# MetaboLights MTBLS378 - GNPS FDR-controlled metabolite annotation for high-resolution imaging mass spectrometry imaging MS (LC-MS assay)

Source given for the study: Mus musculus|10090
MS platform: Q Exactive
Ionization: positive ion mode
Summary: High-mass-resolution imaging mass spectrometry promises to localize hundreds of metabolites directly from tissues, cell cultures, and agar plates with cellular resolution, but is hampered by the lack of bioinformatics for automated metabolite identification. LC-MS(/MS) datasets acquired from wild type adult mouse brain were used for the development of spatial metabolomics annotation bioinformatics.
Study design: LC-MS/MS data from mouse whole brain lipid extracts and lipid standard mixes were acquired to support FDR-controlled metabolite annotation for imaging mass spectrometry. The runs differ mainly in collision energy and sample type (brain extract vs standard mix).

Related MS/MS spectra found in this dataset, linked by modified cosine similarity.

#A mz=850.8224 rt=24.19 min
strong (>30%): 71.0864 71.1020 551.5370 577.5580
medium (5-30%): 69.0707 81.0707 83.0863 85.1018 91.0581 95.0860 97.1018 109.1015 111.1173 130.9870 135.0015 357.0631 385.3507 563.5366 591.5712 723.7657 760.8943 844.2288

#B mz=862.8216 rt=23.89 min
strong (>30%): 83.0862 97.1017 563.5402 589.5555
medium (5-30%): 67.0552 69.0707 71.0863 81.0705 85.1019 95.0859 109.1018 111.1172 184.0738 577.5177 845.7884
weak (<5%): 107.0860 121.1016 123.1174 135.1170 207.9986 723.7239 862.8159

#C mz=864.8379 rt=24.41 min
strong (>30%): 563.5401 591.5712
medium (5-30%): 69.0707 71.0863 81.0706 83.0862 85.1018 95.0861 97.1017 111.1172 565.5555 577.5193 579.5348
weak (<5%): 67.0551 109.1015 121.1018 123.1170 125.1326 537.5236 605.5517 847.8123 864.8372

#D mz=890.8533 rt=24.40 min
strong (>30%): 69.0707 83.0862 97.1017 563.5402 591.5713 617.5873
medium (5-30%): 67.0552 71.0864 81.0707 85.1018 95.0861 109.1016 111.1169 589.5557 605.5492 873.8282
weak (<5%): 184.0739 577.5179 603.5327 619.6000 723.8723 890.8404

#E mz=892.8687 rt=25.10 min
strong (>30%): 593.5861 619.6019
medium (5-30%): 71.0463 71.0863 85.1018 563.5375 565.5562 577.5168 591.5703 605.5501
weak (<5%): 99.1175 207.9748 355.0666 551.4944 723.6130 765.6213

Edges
D - B: 28.0317 (+C2H4)
C - B: 2.0163 (+H2)
D - A: 40.0308 (+C3H4)
E - D: 2.0154 (+H2)

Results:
B: Likely formula C55H104O5 ([M+NH4]+, ion C55H108NO5+).
D: Best ion formula, uncertain: C57H112NO5+.
C: Likely formula C55H106O5 ([M+NH4]+, ion C55H110NO5+).
A: Likely formula C54H104O5 ([M+NH4]+, ion C54H108NO5+).
E: Best ion formula, uncertain: C57H114NO5+.
